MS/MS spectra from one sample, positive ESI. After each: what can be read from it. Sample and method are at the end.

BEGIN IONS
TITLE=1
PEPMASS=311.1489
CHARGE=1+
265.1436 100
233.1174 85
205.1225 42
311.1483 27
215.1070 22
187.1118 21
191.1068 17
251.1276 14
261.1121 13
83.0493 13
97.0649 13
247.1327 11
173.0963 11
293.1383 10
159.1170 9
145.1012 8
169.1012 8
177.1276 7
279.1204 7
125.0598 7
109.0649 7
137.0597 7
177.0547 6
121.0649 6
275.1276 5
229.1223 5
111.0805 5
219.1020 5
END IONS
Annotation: C16H23O6+; most likely C16H22O6 as [M+H]+. No structure assigned. (p = 0.98). Eluted at 6.4 min.
Peaks: m/z 83.0493 C5H7O+ | m/z 97.0649 C6H9O+ | m/z 109.0649 C7H9O+ | m/z 111.0805 C7H11O+ | m/z 121.0649 C8H9O+ loss of C8H14O5 | m/z 125.0598 C7H9O2+ loss of C9H14O4 | m/z 137.0597 C8H9O2+ loss of C8H14O4 | m/z 145.1012 C11H13+ loss of C5H10O6 | m/z 159.1170 C12H15+ loss of C4H8O6 | m/z 169.1012 C13H13+ loss of C3H10O6 | m/z 173.0963 C12H13O+ loss of C4H10O5 | m/z 177.0547 C10H9O3+ loss of C6H14O3 | m/z 177.1276 C12H17O+ loss of C4H6O5 | m/z 187.1118 C13H15O+ loss of C3H8O5 | m/z 191.1068 C12H15O2+ loss of C4H8O4 | m/z 205.1225 C13H17O2+ loss of C3H6O4 | m/z 215.1070 C14H15O2+ loss of C2H8O4 | m/z 219.1020 C13H15O3+ loss of C3H8O3 | m/z 229.1223 C15H17O2+ loss of CH6O4 | m/z 233.1174 C14H17O3+ loss of C2H6O3 | m/z 247.1327 C15H19O3+ loss of CH2O2 + H2O | m/z 251.1276 C14H19O4+ loss of C2H4O2 | m/z 261.1121 C15H17O4+ loss of CH6O2 | m/z 265.1436 C15H21O4+ loss of CH2O2 | m/z 275.1276 C16H19O4+ loss of 2 H2O | m/z 293.1383 C16H21O5+ loss of H2O | m/z 311.1483 precursor

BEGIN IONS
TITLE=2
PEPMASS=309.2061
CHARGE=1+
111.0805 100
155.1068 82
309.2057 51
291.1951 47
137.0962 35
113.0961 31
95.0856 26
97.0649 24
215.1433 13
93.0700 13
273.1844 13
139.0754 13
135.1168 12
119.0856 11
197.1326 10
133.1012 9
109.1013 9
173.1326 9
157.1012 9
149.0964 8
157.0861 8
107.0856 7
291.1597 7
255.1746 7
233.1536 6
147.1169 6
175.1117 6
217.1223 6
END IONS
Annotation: The ion is C18H29O4+. (p = 0.99). Eluted at 6.4 min.
Peaks: m/z 93.0700 C7H9+ | m/z 95.0856 C7H11+ | m/z 97.0649 C6H9O+ | m/z 107.0856 C8H11+ | m/z 109.1013 C8H13+ | m/z 111.0805 C7H11O+ loss of C11H18O3 | m/z 113.0961 C7H13O+ loss of C11H16O3 | m/z 119.0856 C9H11+ loss of C9H18O4 | m/z 135.1168 C10H15+ loss of C8H14O4 | m/z 137.0962 C9H13O+ loss of C9H16O3 | m/z 139.0754 C8H11O2+ loss of C10H18O2 | m/z 147.1169 C11H15+ loss of C7H14O4 | m/z 149.0964 C10H13O+ loss of C8H16O3 | m/z 155.1068 C9H15O2+ loss of C9H14O2 | m/z 157.0861 C8H13O3+ loss of C10H16O | m/z 157.1012 C12H13+ loss of C6H16O4 | m/z 173.1326 C13H17+ loss of C5H12O4 | m/z 175.1117 C12H15O+ loss of C6H14O3 | m/z 197.1326 C15H17+ loss of C3H12O4 | m/z 215.1433 C15H19O+ loss of C3H10O3 | m/z 233.1536 C15H21O2+ loss of C3H8O2 | m/z 255.1746 C18H23O+ loss of 3 H2O | m/z 273.1844 C18H25O2+ loss of 2 H2O | m/z 291.1951 C18H27O3+ loss of H2O | m/z 309.2057 precursor

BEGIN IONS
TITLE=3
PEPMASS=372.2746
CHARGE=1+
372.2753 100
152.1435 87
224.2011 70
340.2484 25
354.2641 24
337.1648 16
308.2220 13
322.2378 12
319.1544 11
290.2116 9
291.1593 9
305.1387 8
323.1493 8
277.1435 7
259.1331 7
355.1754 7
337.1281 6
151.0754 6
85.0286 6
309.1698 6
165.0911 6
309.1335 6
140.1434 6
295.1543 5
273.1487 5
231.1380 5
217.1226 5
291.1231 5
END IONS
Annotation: C20H38NO5+; most likely C20H37NO5 as [M+H]+. No structure assigned. (p = 0.87). Eluted at 6.4 min.
Peaks: m/z 85.0286 C4H5O2+ | m/z 140.1434 C9H18N+ | m/z 151.0754 C9H11O2+ | m/z 152.1435 C10H18N+ | m/z 165.0911 C10H13O2+ | m/z 224.2011 C14H26NO+ loss of C6H12O4 | m/z 290.2116 C18H28NO2+ loss of C2H10O3 | m/z 308.2220 C18H30NO3+ loss of C2H8O2 | m/z 322.2378 C19H32NO3+ loss of CH6O2 | m/z 340.2484 C19H34NO4+ loss of CH4O | m/z 354.2641 C20H36NO4+ loss of H2O | m/z 372.2753 precursor

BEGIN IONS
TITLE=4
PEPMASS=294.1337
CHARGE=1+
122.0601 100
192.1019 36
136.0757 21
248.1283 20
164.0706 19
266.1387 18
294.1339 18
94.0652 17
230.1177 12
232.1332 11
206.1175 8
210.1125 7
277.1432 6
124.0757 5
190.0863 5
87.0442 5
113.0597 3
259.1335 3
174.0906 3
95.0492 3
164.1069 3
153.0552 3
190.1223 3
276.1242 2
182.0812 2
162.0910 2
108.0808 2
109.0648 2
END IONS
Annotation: The ion is C15H20NO5+. (p = 1.00). Eluted at 6.5 min.
Peaks: m/z 87.0442 C4H7O2+ | m/z 94.0652 C6H8N+ | m/z 122.0601 C7H8NO+ loss of C8H12O4 | m/z 124.0757 C7H10NO+ loss of C8H10O4 | m/z 136.0757 C8H10NO+ loss of C7H10O4 | m/z 164.0706 C9H10NO2+ loss of C6H10O3 | m/z 190.0863 C11H12NO2+ loss of C4H8O3 | m/z 192.1019 C11H14NO2+ loss of C4H6O3 | m/z 206.1175 C12H16NO2+ loss of C3H4O3 | m/z 210.1125 C11H16NO3+ loss of C4H4O2 | m/z 230.1177 C14H16NO2+ loss of CH2O2 + H2O | m/z 232.1332 C14H18NO2+ loss of CH2O3 | m/z 248.1283 C14H18NO3+ loss of CH2O2 | m/z 266.1387 C14H20NO4+ loss of CO | m/z 294.1339 precursor

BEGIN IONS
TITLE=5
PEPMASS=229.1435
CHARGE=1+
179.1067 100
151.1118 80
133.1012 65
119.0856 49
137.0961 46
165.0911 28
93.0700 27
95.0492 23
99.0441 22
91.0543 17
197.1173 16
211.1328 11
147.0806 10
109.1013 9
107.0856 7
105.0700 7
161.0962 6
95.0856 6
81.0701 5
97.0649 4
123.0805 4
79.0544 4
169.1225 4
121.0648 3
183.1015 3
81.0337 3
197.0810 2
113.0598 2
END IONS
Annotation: C12H21O4+; most likely C12H20O4 as [M+H]+. No structure assigned. (p = 0.95). Eluted at 6.5 min.
Peaks: m/z 81.0701 C6H9+ loss of C6H12O4 | m/z 91.0543 C7H7+ loss of C5H14O4 | m/z 93.0700 C7H9+ loss of C5H12O4 | m/z 95.0492 C6H7O+ loss of C6H14O3 | m/z 95.0856 C7H11+ loss of C5H10O4 | m/z 97.0649 C6H9O+ loss of C6H12O3 | m/z 99.0441 C5H7O2+ loss of C7H14O2 | m/z 105.0700 C8H9+ loss of C4H12O4 | m/z 107.0856 C8H11+ loss of C4H10O4 | m/z 109.1013 C8H13+ loss of C4H8O4 | m/z 119.0856 C9H11+ loss of C3H10O4 | m/z 123.0805 C8H11O+ loss of C4H10O3 | m/z 137.0961 C9H13O+ loss of C3H8O3 | m/z 147.0806 C10H11O+ loss of C2H10O3 | m/z 151.1118 C10H15O+ loss of C2H6O3 | m/z 161.0962 C11H13O+ loss of CH8O3 | m/z 165.0911 C10H13O2+ loss of C2H8O2 | m/z 179.1067 C11H15O2+ loss of CH6O2 | m/z 197.1173 C11H17O3+ loss of CH4O | m/z 211.1328 C12H19O3+ loss of H2O

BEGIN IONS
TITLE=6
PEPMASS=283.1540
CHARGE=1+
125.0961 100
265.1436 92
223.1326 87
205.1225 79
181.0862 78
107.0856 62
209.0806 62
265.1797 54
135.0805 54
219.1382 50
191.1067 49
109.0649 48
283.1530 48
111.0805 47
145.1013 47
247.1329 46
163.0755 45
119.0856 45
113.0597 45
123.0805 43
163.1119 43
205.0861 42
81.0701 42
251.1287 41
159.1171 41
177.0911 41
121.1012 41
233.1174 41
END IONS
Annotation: C15H23O5+; most likely C15H22O5 as [M+H]+. No structure assigned. (p = 0.77). Eluted at 6.5 min.
Peaks: m/z 81.0701 C6H9+ | m/z 107.0856 C8H11+ loss of C7H12O5 | m/z 109.0649 C7H9O+ loss of C8H14O4 | m/z 111.0805 C7H11O+ loss of C8H12O4 | m/z 113.0597 C6H9O2+ loss of C9H14O3 | m/z 119.0856 C9H11+ loss of C6H12O5 | m/z 121.1012 C9H13+ loss of C6H10O5 | m/z 123.0805 C8H11O+ loss of C7H12O4 | m/z 125.0961 C8H13O+ loss of C7H10O4 | m/z 135.0805 C9H11O+ loss of C6H12O4 | m/z 145.1013 C11H13+ loss of C4H10O5 | m/z 159.1171 C12H15+ loss of C3H8O5 | m/z 163.0755 C10H11O2+ loss of C5H12O3 | m/z 163.1119 C11H15O+ loss of C4H8O4 | m/z 177.0911 C11H13O2+ loss of C4H10O3 | m/z 181.0862 C10H13O3+ loss of C5H10O2 | m/z 191.1067 C12H15O2+ loss of C3H8O3 | m/z 205.0861 C12H13O3+ loss of C3H10O2 | m/z 205.1225 C13H17O2+ loss of C2H6O3 | m/z 209.0806 C11H13O4+ loss of C4H10O | m/z 219.1382 C14H19O2+ loss of CH2O2 + H2O | m/z 223.1326 C13H19O3+ loss of C2H4O2 | m/z 233.1174 C14H17O3+ loss of CH6O2 | m/z 247.1329 C15H19O3+ loss of 2 H2O | m/z 251.1287 C14H19O4+ loss of CH4O | m/z 265.1436 C15H21O4+ loss of H2O | m/z 283.1530 precursor

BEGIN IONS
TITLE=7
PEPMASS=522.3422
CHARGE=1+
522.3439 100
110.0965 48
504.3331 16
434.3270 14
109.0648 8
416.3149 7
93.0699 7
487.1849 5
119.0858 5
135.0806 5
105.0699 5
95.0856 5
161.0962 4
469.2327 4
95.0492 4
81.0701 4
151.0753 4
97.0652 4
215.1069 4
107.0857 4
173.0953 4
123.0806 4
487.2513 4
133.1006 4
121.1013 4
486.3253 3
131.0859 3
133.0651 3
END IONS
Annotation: The ion is C29H48NO7+. (p = 0.99). Eluted at 6.5 min.
Peaks: m/z 81.0701 C6H9+ | m/z 93.0699 C7H9+ | m/z 95.0492 C6H7O+ | m/z 95.0856 C7H11+ | m/z 97.0652 C6H9O+ | m/z 105.0699 C8H9+ | m/z 107.0857 C8H11+ | m/z 109.0648 C7H9O+ | m/z 110.0965 C7H12N+ | m/z 119.0858 C9H11+ | m/z 121.1013 C9H13+ | m/z 123.0806 C8H11O+ | m/z 131.0859 C10H11+ | m/z 133.0651 C9H9O+ | m/z 135.0806 C9H11O+ | m/z 151.0753 C9H11O2+ | m/z 161.0962 C11H13O+ | m/z 173.0953 C12H13O+ | m/z 215.1069 C14H15O2+ | m/z 434.3270 C26H44NO4+ loss of C3H4O3 | m/z 504.3331 C29H46NO6+ loss of H2O | m/z 522.3439 precursor

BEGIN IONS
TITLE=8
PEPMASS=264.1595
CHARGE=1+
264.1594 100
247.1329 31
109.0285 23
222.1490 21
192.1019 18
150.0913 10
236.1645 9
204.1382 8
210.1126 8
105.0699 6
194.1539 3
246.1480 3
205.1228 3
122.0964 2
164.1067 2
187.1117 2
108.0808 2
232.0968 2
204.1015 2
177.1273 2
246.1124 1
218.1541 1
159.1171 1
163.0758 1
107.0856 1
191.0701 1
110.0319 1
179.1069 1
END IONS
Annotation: The ion is C15H22NO3+. (p = 1.00). Eluted at 6.5 min.
Peaks: m/z 105.0699 C8H9+ loss of C7H13NO3 | m/z 108.0808 C7H10N+ loss of C8H12O3 | m/z 109.0285 C6H5O2+ loss of C9H17NO | m/z 122.0964 C8H12N+ loss of C7H10O3 | m/z 150.0913 C9H12NO+ loss of C6H10O2 | m/z 164.1067 C10H14NO+ loss of C5H8O2 | m/z 177.1273 C12H17O+ loss of C3H5NO2 | m/z 187.1117 C13H15O+ loss of C2H7NO2 | m/z 192.1019 C11H14NO2+ loss of C4H8O | m/z 194.1539 C12H20NO+ loss of C3H2O2 | m/z 204.1015 C12H14NO2+ loss of C3H8O | m/z 204.1382 C13H18NO+ loss of C2H4O2 | m/z 205.1228 C13H17O2+ loss of C2H5NO | m/z 210.1126 C11H16NO3+ loss of C4H6 | m/z 218.1541 C14H20NO+ loss of CH2O2 | m/z 222.1490 C13H20NO2+ loss of C2H2O | m/z 236.1645 C14H22NO2+ loss of CO | m/z 246.1480 C15H20NO2+ loss of H2O | m/z 247.1329 C15H19O3+ loss of NH3 | m/z 264.1594 precursor

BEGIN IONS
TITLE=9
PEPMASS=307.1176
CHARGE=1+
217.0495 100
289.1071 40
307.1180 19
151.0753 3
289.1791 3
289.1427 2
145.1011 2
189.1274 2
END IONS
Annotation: C16H19O6+; most likely C16H18O6 as [M+H]+. No structure assigned. (p = 0.92). Eluted at 6.5 min.
Peaks: m/z 217.0495 C12H9O4+ loss of C4H10O2 | m/z 289.1071 C16H17O5+ loss of H2O | m/z 307.1180 precursor

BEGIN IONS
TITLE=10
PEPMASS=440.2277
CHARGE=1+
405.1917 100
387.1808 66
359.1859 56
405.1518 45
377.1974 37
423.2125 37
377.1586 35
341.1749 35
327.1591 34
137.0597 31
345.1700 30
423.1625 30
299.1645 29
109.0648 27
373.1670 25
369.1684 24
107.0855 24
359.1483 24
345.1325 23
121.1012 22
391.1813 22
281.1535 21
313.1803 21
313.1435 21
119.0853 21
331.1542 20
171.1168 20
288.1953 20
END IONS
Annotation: C22H34NO8+; most likely C22H30O8 as [M+NH4]+. No structure assigned. (p = 0.96). Eluted at 6.6 min.
Peaks: m/z 107.0855 C8H11+ | m/z 109.0648 C7H9O+ | m/z 119.0853 C9H11+ | m/z 121.1012 C9H13+ | m/z 137.0597 C8H9O2+ | m/z 171.1168 C13H15+ | m/z 281.1535 C19H21O2+ loss of C3H13NO6 | m/z 288.1953 C18H26NO2+ loss of C4H8O6 | m/z 299.1645 C19H23O3+ loss of C3H11NO5 | m/z 313.1435 C19H21O4+ loss of C3H13NO4 | m/z 313.1803 C20H25O3+ loss of C2H9NO5 | m/z 327.1591 C20H23O4+ loss of C2H11NO4 | m/z 331.1542 C19H23O5+ loss of C3H11NO3 | m/z 341.1749 C21H25O4+ loss of CH9NO4 | m/z 345.1325 C19H21O6+ loss of C3H13NO2 | m/z 345.1700 C20H25O5+ loss of C2H9NO3 | m/z 359.1483 C20H23O6+ loss of C2H11NO2 | m/z 359.1859 C21H27O5+ loss of CH7NO3 | m/z 377.1586 C20H25O7+ loss of C2H9NO | m/z 387.1808 C22H27O6+ loss of 2 H2O + NH3 | m/z 405.1917 C22H29O7+ loss of H2O + NH3

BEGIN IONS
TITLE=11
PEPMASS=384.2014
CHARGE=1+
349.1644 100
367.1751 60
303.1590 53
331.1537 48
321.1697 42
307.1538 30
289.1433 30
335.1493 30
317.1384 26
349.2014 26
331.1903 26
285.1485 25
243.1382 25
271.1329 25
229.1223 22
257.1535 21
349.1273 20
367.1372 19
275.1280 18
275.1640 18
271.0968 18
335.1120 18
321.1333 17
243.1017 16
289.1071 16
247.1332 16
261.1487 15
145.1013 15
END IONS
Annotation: C19H30NO7+; most likely C19H26O7 as [M+NH4]+. No structure assigned. (p = 0.98). Eluted at 6.6 min.
Peaks: m/z 145.1013 C11H13+ | m/z 243.1382 C16H19O2+ loss of C3H11NO5 | m/z 247.1332 C15H19O3+ loss of C4H11NO4 | m/z 257.1535 C17H21O2+ loss of C2H9NO5 | m/z 261.1487 C16H21O3+ loss of C3H9NO4 | m/z 271.0968 C16H15O4+ loss of C3H15NO3 | m/z 271.1329 C17H19O3+ loss of C2H11NO4 | m/z 275.1280 C16H19O4+ loss of C3H11NO3 | m/z 275.1640 C17H23O3+ loss of C2H7NO4 | m/z 285.1485 C18H21O3+ loss of CH9NO4 | m/z 289.1071 C16H17O5+ loss of C3H13NO2 | m/z 289.1433 C17H21O4+ loss of C2H9NO3 | m/z 303.1590 C18H23O4+ loss of CH7NO3 | m/z 307.1538 C17H23O5+ loss of C2H7NO2 | m/z 317.1384 C18H21O5+ loss of CH9NO2 | m/z 321.1333 C17H21O6+ loss of C2H9NO | m/z 321.1697 C18H25O5+ loss of CH5NO2 | m/z 331.1537 C19H23O5+ loss of 2 H2O + NH3 | m/z 335.1493 C18H23O6+ loss of CH7NO | m/z 349.1644 C19H25O6+ loss of H2O + NH3 | m/z 367.1751 C19H27O7+ loss of NH3

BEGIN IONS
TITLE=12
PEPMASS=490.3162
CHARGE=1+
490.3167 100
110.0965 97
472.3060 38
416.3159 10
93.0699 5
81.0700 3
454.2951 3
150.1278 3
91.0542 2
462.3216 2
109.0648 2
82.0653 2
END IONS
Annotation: The ion is C28H44NO6+. (p = 1.00). Eluted at 6.6 min.
Peaks: m/z 93.0699 C7H9+ | m/z 110.0965 C7H12N+ | m/z 416.3159 C26H42NO3+ loss of C2H2O3 | m/z 472.3060 C28H42NO5+ loss of H2O | m/z 490.3167 precursor

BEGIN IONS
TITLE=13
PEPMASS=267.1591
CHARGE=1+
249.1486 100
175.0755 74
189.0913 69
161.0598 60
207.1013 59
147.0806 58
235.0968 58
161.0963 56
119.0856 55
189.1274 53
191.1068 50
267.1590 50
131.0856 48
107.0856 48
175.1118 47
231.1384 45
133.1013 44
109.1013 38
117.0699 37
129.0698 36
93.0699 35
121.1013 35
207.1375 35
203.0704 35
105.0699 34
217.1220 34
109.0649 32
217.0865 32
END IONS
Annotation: The ion is C15H23O4+. (p = 1.00). Eluted at 6.6 min.
Peaks: m/z 93.0699 C7H9+ loss of C8H14O4 | m/z 105.0699 C8H9+ loss of C7H14O4 | m/z 107.0856 C8H11+ loss of C7H12O4 | m/z 109.0649 C7H9O+ loss of C8H14O3 | m/z 109.1013 C8H13+ loss of C7H10O4 | m/z 117.0699 C9H9+ loss of C6H14O4 | m/z 119.0856 C9H11+ loss of C6H12O4 | m/z 121.1013 C9H13+ loss of C6H10O4 | m/z 129.0698 C10H9+ loss of C5H14O4 | m/z 131.0856 C10H11+ loss of C5H12O4 | m/z 147.0806 C10H11O+ loss of C5H12O3 | m/z 161.0963 C11H13O+ loss of C4H10O3 | m/z 175.1118 C12H15O+ loss of C3H8O3 | m/z 189.0913 C12H13O2+ loss of C3H10O2 | m/z 189.1274 C13H17O+ loss of C2H6O3 | m/z 191.1068 C12H15O2+ loss of C3H8O2 | m/z 207.1013 C12H15O3+ loss of C3H8O | m/z 207.1375 C13H19O2+ loss of C2H4O2 | m/z 217.1220 C14H17O2+ loss of CH6O2 | m/z 231.1384 C15H19O2+ loss of 2 H2O | m/z 249.1486 C15H21O3+ loss of H2O | m/z 267.1590 precursor

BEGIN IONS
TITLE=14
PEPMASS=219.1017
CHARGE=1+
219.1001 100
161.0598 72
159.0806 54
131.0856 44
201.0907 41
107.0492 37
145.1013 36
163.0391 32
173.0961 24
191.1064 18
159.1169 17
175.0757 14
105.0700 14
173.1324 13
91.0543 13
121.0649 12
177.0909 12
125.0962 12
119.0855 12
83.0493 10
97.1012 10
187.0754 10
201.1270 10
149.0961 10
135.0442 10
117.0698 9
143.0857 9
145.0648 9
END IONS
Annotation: No annotation. Eluted at 6.6 min.

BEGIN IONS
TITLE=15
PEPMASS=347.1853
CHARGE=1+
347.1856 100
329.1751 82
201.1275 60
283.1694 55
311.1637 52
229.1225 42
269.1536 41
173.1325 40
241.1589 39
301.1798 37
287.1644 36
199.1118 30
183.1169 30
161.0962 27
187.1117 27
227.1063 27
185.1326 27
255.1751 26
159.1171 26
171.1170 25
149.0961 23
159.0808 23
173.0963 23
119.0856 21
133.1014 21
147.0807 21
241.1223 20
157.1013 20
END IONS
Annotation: The ion is C20H27O5+. (p = 1.00). Eluted at 6.7 min.
Peaks: m/z 119.0856 C9H11+ | m/z 147.0807 C10H11O+ | m/z 149.0961 C10H13O+ loss of C10H14O4 | m/z 157.1013 C12H13+ loss of C8H14O5 | m/z 159.0808 C11H11O+ loss of C9H16O4 | m/z 159.1171 C12H15+ loss of C8H12O5 | m/z 161.0962 C11H13O+ loss of C9H14O4 | m/z 171.1170 C13H15+ loss of C7H12O5 | m/z 173.0963 C12H13O+ loss of C8H14O4 | m/z 173.1325 C13H17+ loss of C7H10O5 | m/z 183.1169 C14H15+ loss of C6H12O5 | m/z 185.1326 C14H17+ loss of C6H10O5 | m/z 187.1117 C13H15O+ loss of C7H12O4 | m/z 199.1118 C14H15O+ loss of C6H12O4 | m/z 201.1275 C14H17O+ loss of C6H10O4 | m/z 227.1063 C15H15O2+ loss of C5H12O3 | m/z 229.1225 C15H17O2+ loss of C5H10O3 | m/z 241.1223 C16H17O2+ loss of C4H10O3 | m/z 241.1589 C17H21O+ loss of C3H6O4 | m/z 255.1751 C18H23O+ loss of C2H4O4 | m/z 269.1536 C18H21O2+ loss of C2H6O3 | m/z 283.1694 C19H23O2+ loss of CH2O2 + H2O | m/z 287.1644 C18H23O3+ loss of C2H4O2 | m/z 301.1798 C19H25O3+ loss of CH2O2 | m/z 311.1637 C20H23O3+ loss of 2 H2O | m/z 329.1751 C20H25O4+ loss of H2O | m/z 347.1856 precursor

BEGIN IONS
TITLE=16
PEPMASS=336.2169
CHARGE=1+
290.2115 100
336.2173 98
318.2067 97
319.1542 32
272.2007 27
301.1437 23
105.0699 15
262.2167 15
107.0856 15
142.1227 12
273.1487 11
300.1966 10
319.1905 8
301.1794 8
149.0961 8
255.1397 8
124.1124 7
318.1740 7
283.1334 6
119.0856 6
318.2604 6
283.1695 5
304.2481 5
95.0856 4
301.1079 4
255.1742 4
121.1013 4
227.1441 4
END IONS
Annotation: The ion is C19H30NO4+. (p = 1.00). Eluted at 6.7 min.
Peaks: m/z 95.0856 C7H11+ | m/z 105.0699 C8H9+ | m/z 107.0856 C8H11+ | m/z 119.0856 C9H11+ | m/z 121.1013 C9H13+ | m/z 124.1124 C8H14N+ | m/z 142.1227 C8H16NO+ loss of C11H14O3 | m/z 149.0961 C10H13O+ loss of C9H17NO3 | m/z 227.1441 C16H19O+ loss of C3H11NO3 | m/z 255.1742 C18H23O+ loss of CH7NO3 | m/z 262.2167 C17H28NO+ loss of C2H2O3 | m/z 272.2007 C18H26NO+ loss of CH2O2 + H2O | m/z 273.1487 C17H21O3+ loss of C2H9NO | m/z 283.1695 C19H23O2+ loss of 2 H2O + NH3 | m/z 290.2115 C18H28NO2+ loss of CH2O2 | m/z 300.1966 C19H26NO2+ loss of 2 H2O | m/z 301.1794 C19H25O3+ loss of H2O + NH3 | m/z 318.2067 C19H28NO3+ loss of H2O | m/z 319.1905 C19H27O4+ loss of NH3 | m/z 336.2173 precursor

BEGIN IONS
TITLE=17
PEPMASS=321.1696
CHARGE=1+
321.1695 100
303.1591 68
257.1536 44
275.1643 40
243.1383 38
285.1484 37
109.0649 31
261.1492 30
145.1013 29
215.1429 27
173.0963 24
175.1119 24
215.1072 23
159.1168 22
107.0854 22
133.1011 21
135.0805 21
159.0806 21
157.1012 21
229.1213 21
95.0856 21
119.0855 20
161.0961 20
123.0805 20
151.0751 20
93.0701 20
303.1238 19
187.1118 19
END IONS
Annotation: The ion is C18H25O5+. (p = 1.00). Eluted at 6.7 min.
Peaks: m/z 93.0701 C7H9+ | m/z 95.0856 C7H11+ | m/z 107.0854 C8H11+ | m/z 109.0649 C7H9O+ | m/z 119.0855 C9H11+ | m/z 123.0805 C8H11O+ loss of C10H14O4 | m/z 135.0805 C9H11O+ loss of C9H14O4 | m/z 145.1013 C11H13+ loss of C7H12O5 | m/z 151.0751 C9H11O2+ loss of C9H14O3 | m/z 157.1012 C12H13+ loss of C6H12O5 | m/z 159.0806 C11H11O+ loss of C7H14O4 | m/z 159.1168 C12H15+ loss of C6H10O5 | m/z 161.0961 C11H13O+ loss of C7H12O4 | m/z 173.0963 C12H13O+ loss of C6H12O4 | m/z 175.1119 C12H15O+ loss of C6H10O4 | m/z 187.1118 C13H15O+ loss of C5H10O4 | m/z 215.1072 C14H15O2+ loss of C4H10O3 | m/z 215.1429 C15H19O+ loss of C3H6O4 | m/z 243.1383 C16H19O2+ loss of C2H6O3 | m/z 257.1536 C17H21O2+ loss of CH2O2 + H2O | m/z 261.1492 C16H21O3+ loss of C2H4O2 | m/z 275.1643 C17H23O3+ loss of CH2O2 | m/z 285.1484 C18H21O3+ loss of 2 H2O | m/z 303.1591 C18H23O4+ loss of H2O | m/z 321.1695 precursor

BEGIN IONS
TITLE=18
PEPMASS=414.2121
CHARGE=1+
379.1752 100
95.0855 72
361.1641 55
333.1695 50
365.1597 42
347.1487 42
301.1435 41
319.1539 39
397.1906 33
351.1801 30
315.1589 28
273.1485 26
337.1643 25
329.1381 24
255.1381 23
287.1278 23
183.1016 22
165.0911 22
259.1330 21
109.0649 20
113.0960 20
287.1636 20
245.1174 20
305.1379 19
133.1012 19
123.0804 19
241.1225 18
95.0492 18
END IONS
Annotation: C20H32NO8+; most likely C20H28O8 as [M+NH4]+. No structure assigned. (p = 0.97). Eluted at 6.7 min.
Peaks: m/z 95.0492 C6H7O+ | m/z 95.0855 C7H11+ | m/z 109.0649 C7H9O+ | m/z 113.0960 C7H13O+ | m/z 123.0804 C8H11O+ | m/z 165.0911 C10H13O2+ | m/z 183.1016 C10H15O3+ | m/z 255.1381 C17H19O2+ loss of C3H13NO6 | m/z 273.1485 C17H21O3+ loss of C3H11NO5 | m/z 287.1278 C17H19O4+ loss of C3H13NO4 | m/z 287.1636 C18H23O3+ loss of C2H9NO5 | m/z 301.1435 C18H21O4+ loss of C2H11NO4 | m/z 305.1379 C17H21O5+ loss of C3H11NO3 | m/z 315.1589 C19H23O4+ loss of CH9NO4 | m/z 319.1539 C18H23O5+ loss of C2H9NO3 | m/z 329.1381 C19H21O5+ loss of CH11NO3 | m/z 333.1695 C19H25O5+ loss of CH7NO3 | m/z 337.1643 C18H25O6+ loss of C2H7NO2 | m/z 347.1487 C19H23O6+ loss of CH9NO2 | m/z 351.1801 C19H27O6+ loss of CH5NO2 | m/z 361.1641 C20H25O6+ loss of 2 H2O + NH3 | m/z 365.1597 C19H25O7+ loss of CH7NO | m/z 379.1752 C20H27O7+ loss of H2O + NH3

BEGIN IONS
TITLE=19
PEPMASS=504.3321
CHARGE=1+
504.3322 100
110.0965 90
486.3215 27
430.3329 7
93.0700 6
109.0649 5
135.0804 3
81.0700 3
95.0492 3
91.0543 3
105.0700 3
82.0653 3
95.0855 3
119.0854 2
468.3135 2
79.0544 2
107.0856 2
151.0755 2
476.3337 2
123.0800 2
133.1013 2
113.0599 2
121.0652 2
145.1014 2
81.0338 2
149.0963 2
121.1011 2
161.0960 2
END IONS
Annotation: The ion is C29H46NO6+. (p = 1.00). Eluted at 6.7 min.
Peaks: m/z 93.0700 C7H9+ | m/z 109.0649 C7H9O+ | m/z 110.0965 C7H12N+ | m/z 430.3329 C27H44NO3+ loss of C2H2O3 | m/z 486.3215 C29H44NO5+ loss of H2O | m/z 504.3322 precursor

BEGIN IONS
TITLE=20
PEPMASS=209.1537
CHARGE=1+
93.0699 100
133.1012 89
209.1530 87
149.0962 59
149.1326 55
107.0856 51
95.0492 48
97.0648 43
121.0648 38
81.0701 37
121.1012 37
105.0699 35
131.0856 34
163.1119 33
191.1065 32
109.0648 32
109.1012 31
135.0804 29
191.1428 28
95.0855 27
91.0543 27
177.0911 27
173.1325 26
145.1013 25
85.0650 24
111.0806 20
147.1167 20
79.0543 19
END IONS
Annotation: The ion is C13H21O2+. (p = 1.00). Eluted at 6.7 min.
Peaks: m/z 79.0543 C6H7+ loss of C7H14O2 | m/z 81.0701 C6H9+ loss of C7H12O2 | m/z 85.0650 C5H9O+ loss of C8H12O | m/z 91.0543 C7H7+ loss of C6H14O2 | m/z 93.0699 C7H9+ loss of C6H12O2 | m/z 95.0492 C6H7O+ loss of C7H14O | m/z 95.0855 C7H11+ loss of C6H10O2 | m/z 97.0648 C6H9O+ loss of C7H12O | m/z 105.0699 C8H9+ loss of C5H12O2 | m/z 107.0856 C8H11+ loss of C5H10O2 | m/z 109.0648 C7H9O+ loss of C6H12O | m/z 109.1012 C8H13+ loss of C5H8O2 | m/z 111.0806 C7H11O+ loss of C6H10O | m/z 121.0648 C8H9O+ loss of C5H12O | m/z 121.1012 C9H13+ loss of C4H8O2 | m/z 131.0856 C10H11+ loss of C3H10O2 | m/z 135.0804 C9H11O+ loss of C4H10O | m/z 145.1013 C11H13+ loss of C2H8O2 | m/z 147.1167 C11H15+ loss of C2H6O2 | m/z 149.0962 C10H13O+ loss of C3H8O | m/z 149.1326 C11H17+ loss of C2H4O2 | m/z 163.1119 C11H15O+ loss of C2H6O | m/z 173.1325 C13H17+ loss of 2 H2O | m/z 191.1428 C13H19O+ loss of H2O | m/z 209.1530 precursor

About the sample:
Source given for the study: Ocean Environmental Samples
Instrument: Q Exactive
Method: Q Exactive LC-MS
Data set: 220420 PlumesBlooms EnvMetabOrbi
Keywords: Ocean
